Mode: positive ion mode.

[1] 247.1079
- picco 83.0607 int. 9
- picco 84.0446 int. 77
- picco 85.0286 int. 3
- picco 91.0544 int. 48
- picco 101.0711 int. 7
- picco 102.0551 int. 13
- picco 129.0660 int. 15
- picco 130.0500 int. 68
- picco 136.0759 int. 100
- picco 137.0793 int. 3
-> Best structure, with high confidence: Phenylacetylglutamine, NC(=O)CCC(NC(=O)Cc1ccccc1)C(=O)O (C13H16N2O4, [M+H-H2O]+). Class: Carboxylic acids and derivatives. Retention time: 1.6 min.
Ranked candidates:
  Phenylacetylglutamine, NC(=O)CCC(NC(=O)Cc1ccccc1)C(=O)O as [M+H-H2O]+ (90%)
  Antineoplaston A10, O=C1CCC(NC(=O)Cc2ccccc2)C(=O)N1 as [M+H]+ (7%)
  not listed (3%)
Peaks:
  83.0607 C4H7N2+
  84.0446 C4H6NO+
  91.0544 C7H7+ benzyl/tropylium
  101.0711 C4H9N2O+
  102.0551 C4H8NO2+
  129.0660 C5H9N2O2+
  130.0500 C5H8NO3+ (*C(CCC(N)=O)C(=O)O)
  136.0759 C8H10NO+ (*NC(=O)Cc1ccccc1)

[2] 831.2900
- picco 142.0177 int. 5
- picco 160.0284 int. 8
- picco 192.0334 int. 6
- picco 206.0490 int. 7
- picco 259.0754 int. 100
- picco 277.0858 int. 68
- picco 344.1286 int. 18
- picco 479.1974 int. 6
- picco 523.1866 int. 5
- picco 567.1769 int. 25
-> Unassigned. Retention time: 1.5 min.

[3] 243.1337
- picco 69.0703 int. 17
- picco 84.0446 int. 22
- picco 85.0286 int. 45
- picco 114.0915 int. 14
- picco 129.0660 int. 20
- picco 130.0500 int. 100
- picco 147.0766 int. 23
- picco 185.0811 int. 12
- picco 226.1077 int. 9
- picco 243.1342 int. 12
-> Likely formula C11H18N2O4 ([M+H]+, ion C11H19N2O4+). Retention time: 1.6 min.
Peaks:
  69.0703 C5H9+
  84.0446 C4H6NO+
  85.0286 C4H5O2+
  114.0915 C6H12NO+
  129.0660 C5H9N2O2+
  130.0500 C5H8NO3+
  147.0766 C5H11N2O3+ (loss of C6H8O)
  185.0811 C9H13O4+ (loss of C2H6N2)
  226.1077 C11H16NO4+ (loss of NH3)
  243.1342 C11H19N2O4+ precursor

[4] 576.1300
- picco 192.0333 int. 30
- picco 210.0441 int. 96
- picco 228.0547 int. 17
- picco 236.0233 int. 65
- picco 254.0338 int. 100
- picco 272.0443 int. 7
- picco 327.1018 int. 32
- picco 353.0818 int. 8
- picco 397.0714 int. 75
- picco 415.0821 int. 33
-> No annotation. Retention time: 1.3 min.

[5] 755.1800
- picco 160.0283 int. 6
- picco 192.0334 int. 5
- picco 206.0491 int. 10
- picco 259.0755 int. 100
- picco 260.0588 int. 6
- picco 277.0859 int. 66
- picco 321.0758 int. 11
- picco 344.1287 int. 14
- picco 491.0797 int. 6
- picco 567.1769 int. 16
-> Unassigned. Retention time: 1.6 min.

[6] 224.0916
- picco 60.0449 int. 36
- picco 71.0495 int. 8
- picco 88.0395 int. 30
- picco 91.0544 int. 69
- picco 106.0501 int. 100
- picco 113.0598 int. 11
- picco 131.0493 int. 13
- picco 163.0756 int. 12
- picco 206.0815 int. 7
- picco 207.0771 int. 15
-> Composition C11H14NO4+; not identified further. Possibly formed in the source. Retention time: 1.5 min.
Peaks:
  60.0449 C2H6NO+
  71.0495 C4H7O+
  88.0395 C3H6NO2+
  91.0544 C7H7+
  106.0501 C3H8NO3+
  113.0598 C6H9O2+
  131.0493 C9H7O+ (loss of C2H7NO3)
  163.0756 C10H11O2+ (loss of CH3NO2)
  206.0815 C11H12NO3+ (loss of H2O)

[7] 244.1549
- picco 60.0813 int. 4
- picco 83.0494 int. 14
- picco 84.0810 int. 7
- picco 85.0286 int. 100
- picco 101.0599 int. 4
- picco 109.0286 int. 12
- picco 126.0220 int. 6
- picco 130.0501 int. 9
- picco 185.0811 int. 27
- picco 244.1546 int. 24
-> Level 3: CAR 5:1 | C12H21NO4 | [M+H]+. Retention time: 1.2 min.
Peaks:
  60.0813 C3H10N+
  83.0494 C5H7O+
  84.0810 C5H10N+
  85.0286 C4H5O2+
  101.0599 C5H9O2+
  109.0286 C6H5O2+
  130.0501 C5H8NO3+
  185.0811 C9H13O4+ (loss of C3H9N)
  244.1546 C12H22NO4+ precursor

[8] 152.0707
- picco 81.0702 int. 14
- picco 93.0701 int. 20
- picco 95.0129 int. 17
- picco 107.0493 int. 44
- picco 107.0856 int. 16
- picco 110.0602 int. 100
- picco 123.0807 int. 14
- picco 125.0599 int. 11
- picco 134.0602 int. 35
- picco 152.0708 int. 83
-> Composition C8H10NO2+; not identified further. Retention time: 1.6 min.
Peaks:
  81.0702 C6H9+ (loss of C2HNO2)
  93.0701 C7H9+ (loss of CHNO2)
  95.0129 C5H3O2+ (loss of C3H7N)
  107.0493 C7H7O+ (loss of CH3NO)
  110.0602 C6H8NO+ (loss of C2H2O)
  125.0599 C7H9O2+ (loss of HCN)
  134.0602 C8H8NO+ (loss of H2O)
  152.0708 C8H10NO2+ precursor

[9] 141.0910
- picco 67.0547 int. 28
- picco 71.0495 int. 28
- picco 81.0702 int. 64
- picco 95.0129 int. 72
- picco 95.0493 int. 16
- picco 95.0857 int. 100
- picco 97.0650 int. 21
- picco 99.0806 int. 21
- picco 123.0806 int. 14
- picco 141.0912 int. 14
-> Composition C8H13O2+; not identified further. Retention time: 1.3 min.
Peaks:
  67.0547 C5H7+ (loss of C3H6O2)
  71.0495 C4H7O+ (loss of C4H6O)
  81.0702 C6H9+ (loss of C2H4O2)
  95.0493 C6H7O+ (loss of C2H6O)
  95.0857 C7H11+ (loss of CH2O2)
  97.0650 C6H9O+ (loss of C2H4O)
  99.0806 C6H11O+ (loss of C2H2O)
  123.0806 C8H11O+ (loss of H2O)
  141.0912 C8H13O2+ precursor

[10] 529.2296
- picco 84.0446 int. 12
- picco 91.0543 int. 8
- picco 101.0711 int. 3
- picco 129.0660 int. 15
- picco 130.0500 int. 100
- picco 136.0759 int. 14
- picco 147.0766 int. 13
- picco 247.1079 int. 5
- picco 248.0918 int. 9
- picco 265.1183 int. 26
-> Composition C26H33N4O8+; not identified further. Retention time: 1.6 min.
Ranked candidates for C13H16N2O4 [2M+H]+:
  Phenylacetylglutamine, NC(=O)CCC(NC(=O)Cc1ccccc1)C(=O)O (30%)
  not listed (70%)
Peaks:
  84.0446 C4H6NO+
  91.0543 C7H7+
  129.0660 C5H9N2O2+
  130.0500 C5H8NO3+
  136.0759 C8H10NO+
  147.0766 C5H11N2O3+
  247.1079 C13H15N2O3+
  248.0918 C13H14NO4+
  265.1183 C13H17N2O4+

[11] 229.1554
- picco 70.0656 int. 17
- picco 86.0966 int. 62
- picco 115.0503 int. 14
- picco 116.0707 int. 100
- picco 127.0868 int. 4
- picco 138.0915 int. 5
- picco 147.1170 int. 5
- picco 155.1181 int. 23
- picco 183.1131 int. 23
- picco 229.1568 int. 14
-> Likely formula C11H20N2O3 ([M+H]+, ion C11H21N2O3+). Retention time: 1.2 min.
Peaks:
  70.0656 C4H8N+
  86.0966 C5H12N+
  115.0503 C4H7N2O2+
  116.0707 C5H10NO2+
  138.0915 C8H12NO+ (loss of C3H9NO2)
  155.1181 C8H15N2O+ (loss of C3H6O2)
  183.1131 C9H15N2O2+ (loss of C2H6O)
  229.1568 C11H21N2O3+ precursor

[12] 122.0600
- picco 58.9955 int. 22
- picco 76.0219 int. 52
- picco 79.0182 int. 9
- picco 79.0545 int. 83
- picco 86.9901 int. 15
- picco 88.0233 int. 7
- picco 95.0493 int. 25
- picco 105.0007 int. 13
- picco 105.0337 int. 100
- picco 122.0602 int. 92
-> Composition C7H8NO+; not identified further. Retention time: 1.4 min.
Peaks:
  79.0182 C5H3O+ (loss of C2H5N)
  79.0545 C6H7+ (loss of HNCO)
  95.0493 C6H7O+ (loss of HCN)
  105.0337 C7H5O+ (loss of NH3)
  122.0602 C7H8NO+ precursor

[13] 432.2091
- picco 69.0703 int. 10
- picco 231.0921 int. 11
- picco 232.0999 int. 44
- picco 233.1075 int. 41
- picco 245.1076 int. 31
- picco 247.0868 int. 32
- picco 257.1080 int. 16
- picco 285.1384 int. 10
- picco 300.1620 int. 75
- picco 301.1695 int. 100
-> No annotation. Retention time: 1.2 min.

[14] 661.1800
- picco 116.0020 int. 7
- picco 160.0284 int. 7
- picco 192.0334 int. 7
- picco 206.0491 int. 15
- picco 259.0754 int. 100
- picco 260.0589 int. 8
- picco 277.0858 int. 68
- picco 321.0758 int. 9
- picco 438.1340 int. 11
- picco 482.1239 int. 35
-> Unassigned. Retention time: 1.5 min.

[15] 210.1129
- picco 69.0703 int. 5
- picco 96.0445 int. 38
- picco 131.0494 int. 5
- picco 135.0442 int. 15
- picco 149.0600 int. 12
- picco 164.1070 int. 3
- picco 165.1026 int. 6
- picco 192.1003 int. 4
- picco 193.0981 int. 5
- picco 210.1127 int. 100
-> Composition C11H16NO3+; not identified further. Retention time: 1.5 min.
Peaks:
  69.0703 C5H9+
  96.0445 C5H6NO+
  131.0494 C9H7O+ (loss of C2H9NO2)
  135.0442 C8H7O2+ (loss of C3H9NO)
  149.0600 C9H9O2+ (loss of C2H7NO)
  164.1070 C10H14NO+ (loss of CH2O2)
  210.1127 C11H16NO3+ precursor

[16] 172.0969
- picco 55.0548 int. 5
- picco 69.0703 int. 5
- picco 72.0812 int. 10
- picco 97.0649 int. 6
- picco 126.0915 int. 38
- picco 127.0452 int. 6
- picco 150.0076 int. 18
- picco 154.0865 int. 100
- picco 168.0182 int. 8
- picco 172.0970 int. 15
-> Composition C8H14NO3+; not identified further. Retention time: 1.3 min.
Peaks:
  55.0548 C4H7+
  69.0703 C5H9+
  72.0812 C4H10N+
  97.0649 C6H9O+ (loss of C2H5NO2)
  126.0915 C7H12NO+ (loss of CH2O2)
  154.0865 C8H12NO2+ (loss of H2O)
  172.0970 C8H14NO3+ precursor

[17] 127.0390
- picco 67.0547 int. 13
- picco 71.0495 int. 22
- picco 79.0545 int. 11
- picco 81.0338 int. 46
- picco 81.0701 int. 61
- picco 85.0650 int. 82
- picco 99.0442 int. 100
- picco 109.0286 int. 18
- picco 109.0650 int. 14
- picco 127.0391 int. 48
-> Composition C6H7O3+; not identified further. Retention time: 1.3 min.
Peaks:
  71.0495 C4H7O+ (loss of C2O2)
  81.0338 C5H5O+ (loss of CH2O2)
  99.0442 C5H7O2+ (loss of CO)
  109.0286 C6H5O2+ (loss of H2O)
  127.0391 C6H7O3+ precursor

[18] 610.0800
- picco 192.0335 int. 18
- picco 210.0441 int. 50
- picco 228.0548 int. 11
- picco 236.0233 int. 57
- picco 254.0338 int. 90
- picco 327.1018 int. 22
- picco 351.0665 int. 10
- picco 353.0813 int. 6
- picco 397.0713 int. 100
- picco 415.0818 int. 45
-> No annotation. Retention time: 1.4 min.

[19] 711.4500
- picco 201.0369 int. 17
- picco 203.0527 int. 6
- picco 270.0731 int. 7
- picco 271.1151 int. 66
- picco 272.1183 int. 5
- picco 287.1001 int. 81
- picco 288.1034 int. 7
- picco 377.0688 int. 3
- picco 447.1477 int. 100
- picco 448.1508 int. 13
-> Unknown. Retention time: 1.6 min.

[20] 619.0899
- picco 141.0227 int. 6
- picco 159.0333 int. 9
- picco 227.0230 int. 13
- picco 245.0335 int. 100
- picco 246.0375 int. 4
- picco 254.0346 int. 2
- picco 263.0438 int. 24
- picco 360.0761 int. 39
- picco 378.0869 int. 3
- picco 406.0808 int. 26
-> No confident match or formula. Retention time: 1.2 min.

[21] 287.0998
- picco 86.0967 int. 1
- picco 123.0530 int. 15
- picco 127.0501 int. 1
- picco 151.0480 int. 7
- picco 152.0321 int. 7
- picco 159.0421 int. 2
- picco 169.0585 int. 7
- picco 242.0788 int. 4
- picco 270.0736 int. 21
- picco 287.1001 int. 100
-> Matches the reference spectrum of Phenylacetylglutamine. Formula C13H16N2O4, ion [M+Na]+, structure c1cccc(CC(=O)NC(CCC(N)=O)C(=O)O)c1. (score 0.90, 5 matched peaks) Co-elutes with scan 19, which gives this ion as a fragment: possibly formed in the source. Retention time: 1.6 min.
Peaks:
  123.0530 C4H8N2NaO+
  151.0480 C5H8N2NaO2+
  152.0321 C5H7NNaO3+
  169.0585 C5H10N2NaO3+
  270.0736 C13H13NNaO4+ (loss of NH3)
  287.1001 C13H16N2NaO4+ precursor

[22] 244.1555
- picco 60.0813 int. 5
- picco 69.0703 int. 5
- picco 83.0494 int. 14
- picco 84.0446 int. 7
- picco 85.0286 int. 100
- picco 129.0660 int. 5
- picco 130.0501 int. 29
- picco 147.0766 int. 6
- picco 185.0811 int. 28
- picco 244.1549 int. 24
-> CAR 5:1, C12H21NO4, [M+H]+; acylcarnitine by its class-specific fragments. Retention time: 1.7 min.
Peaks:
  60.0813 C3H10N+
  69.0703 C5H9+
  83.0494 C5H7O+
  84.0446 C4H6NO+
  85.0286 C4H5O2+
  130.0501 C5H8NO3+
  185.0811 C9H13O4+ (loss of C3H9N)
  244.1549 C12H22NO4+ precursor

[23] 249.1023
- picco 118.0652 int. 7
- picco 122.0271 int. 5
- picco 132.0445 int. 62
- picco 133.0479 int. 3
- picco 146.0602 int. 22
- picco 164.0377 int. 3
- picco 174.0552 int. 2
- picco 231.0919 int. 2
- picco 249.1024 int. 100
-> Composition C16H13N2O+; not identified further. Class: Indoles and derivatives. Retention time: 1.1 min.
Peaks:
  118.0652 C8H8N+
  132.0445 C8H6NO+
  146.0602 C9H8NO+
  249.1024 C16H13N2O+ precursor

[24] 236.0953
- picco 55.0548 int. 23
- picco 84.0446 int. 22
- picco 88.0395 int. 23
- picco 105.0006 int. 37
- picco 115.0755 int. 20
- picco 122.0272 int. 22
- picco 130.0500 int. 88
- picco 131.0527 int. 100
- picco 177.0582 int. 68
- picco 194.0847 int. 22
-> Likely formula C9H17NO4S ([M+H]+, ion C9H18NO4S+). Class: Carboxylic acids and derivatives. Retention time: 1.2 min.
Ranked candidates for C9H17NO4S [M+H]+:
  2-acetamido-3-(4-hydroxybutan-2-ylsulfanyl)propanoic acid, CC(=O)NC(CSC(C)CCO)C(=O)O (12%)
  CC(=O)NC(CSCC(C)CO)C(=O)O (5%)
  not listed (83%)
Peaks:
  55.0548 C4H7+
  84.0446 C4H6NO+
  88.0395 C3H6NO2+
  105.0006 C3H5O2S+
  115.0755 C6H11O2+
  122.0272 C3H8NO2S+
  130.0500 C5H8NO3+
  131.0527 C6H11OS+
  177.0582 C7H13O3S+ (loss of C2H5NO)
  194.0847 C7H16NO3S+ (loss of C2H2O)

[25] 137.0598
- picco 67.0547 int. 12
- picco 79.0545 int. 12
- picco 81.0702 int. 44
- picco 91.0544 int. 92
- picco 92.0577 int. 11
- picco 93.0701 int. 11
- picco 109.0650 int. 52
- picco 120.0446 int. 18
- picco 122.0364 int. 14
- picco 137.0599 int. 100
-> Composition C8H9O2+; not identified further. Retention time: 1.4 min.
Peaks:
  67.0547 C5H7+ (loss of C3H2O2)
  79.0545 C6H7+ (loss of C2H2O2)
  81.0702 C6H9+ (loss of C2O2)
  91.0544 C7H7+ (loss of CH2O2)
  93.0701 C7H9+ (loss of CO2)
  109.0650 C7H9O+ (loss of CO)
  122.0364 C7H6O2+•
  137.0599 C8H9O2+ precursor

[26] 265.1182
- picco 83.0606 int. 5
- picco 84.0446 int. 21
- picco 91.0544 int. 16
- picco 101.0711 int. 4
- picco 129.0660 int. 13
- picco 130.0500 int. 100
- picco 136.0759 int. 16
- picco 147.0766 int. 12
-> Neutral formula C13H16N2O4 ([M+H]+); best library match Phenylacetylglutamine, SMILES NC(=O)CCC(NC(=O)Cc1ccccc1)C(=O)O. Retention time: 1.5 min.
Peaks:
  83.0606 C4H7N2+
  84.0446 C4H6NO+
  91.0544 C7H7+ benzyl/tropylium
  101.0711 C4H9N2O+
  129.0660 C5H9N2O2+
  130.0500 C5H8NO3+ (*C(CCC(N)=O)C(=O)O)
  136.0759 C8H10NO+ (*NC(=O)Cc1ccccc1)
  147.0766 C5H11N2O3+ (*NC(CCC(N)=O)C(=O)O)

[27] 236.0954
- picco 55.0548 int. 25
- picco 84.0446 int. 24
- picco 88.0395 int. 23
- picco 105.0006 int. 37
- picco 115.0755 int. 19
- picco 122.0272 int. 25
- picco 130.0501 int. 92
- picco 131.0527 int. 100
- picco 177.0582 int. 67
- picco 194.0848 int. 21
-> Likely formula C9H17NO4S ([M+H]+, ion C9H18NO4S+). Class: Carboxylic acids and derivatives. Retention time: 1.1 min.
Ranked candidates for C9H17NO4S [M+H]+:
  2-acetamido-3-(4-hydroxybutan-2-ylsulfanyl)propanoic acid, CC(=O)NC(CSC(C)CCO)C(=O)O (12%)
  CC(=O)NC(CSCC(C)CO)C(=O)O (5%)
  not listed (83%)
Peaks:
  55.0548 C4H7+
  84.0446 C4H6NO+
  88.0395 C3H6NO2+
  105.0006 C3H5O2S+
  115.0755 C6H11O2+
  122.0272 C3H8NO2S+
  130.0501 C5H8NO3+
  131.0527 C6H11OS+
  177.0582 C7H13O3S+ (loss of C2H5NO)
  194.0848 C7H16NO3S+ (loss of C2H2O)

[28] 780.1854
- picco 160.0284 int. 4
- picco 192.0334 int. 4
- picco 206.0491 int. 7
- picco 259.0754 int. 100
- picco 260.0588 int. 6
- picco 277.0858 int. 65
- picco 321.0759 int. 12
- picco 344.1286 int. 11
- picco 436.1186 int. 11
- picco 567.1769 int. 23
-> Not annotated. Retention time: 1.5 min.

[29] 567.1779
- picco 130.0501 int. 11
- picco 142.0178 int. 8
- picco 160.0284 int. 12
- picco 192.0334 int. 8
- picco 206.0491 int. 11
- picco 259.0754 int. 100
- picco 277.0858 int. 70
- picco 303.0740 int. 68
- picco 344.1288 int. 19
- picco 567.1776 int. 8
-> Unassigned. Retention time: 1.5 min.

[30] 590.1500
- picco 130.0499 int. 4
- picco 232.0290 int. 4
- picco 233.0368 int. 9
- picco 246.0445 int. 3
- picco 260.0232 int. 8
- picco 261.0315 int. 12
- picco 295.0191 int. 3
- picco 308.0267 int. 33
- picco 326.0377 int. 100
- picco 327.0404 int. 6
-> Unknown. Retention time: 1.5 min.

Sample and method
Species: Homo sapiens
Mass spectrometer: Q Exactive
Preparation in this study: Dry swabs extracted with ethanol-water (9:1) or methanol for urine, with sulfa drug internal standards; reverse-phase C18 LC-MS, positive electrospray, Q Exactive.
Sample: extract: methanol; clinical group: healthy; method: C18 positive ESI, Q Exactive; material: urine
Title: Amerindians UrbanizationGradient
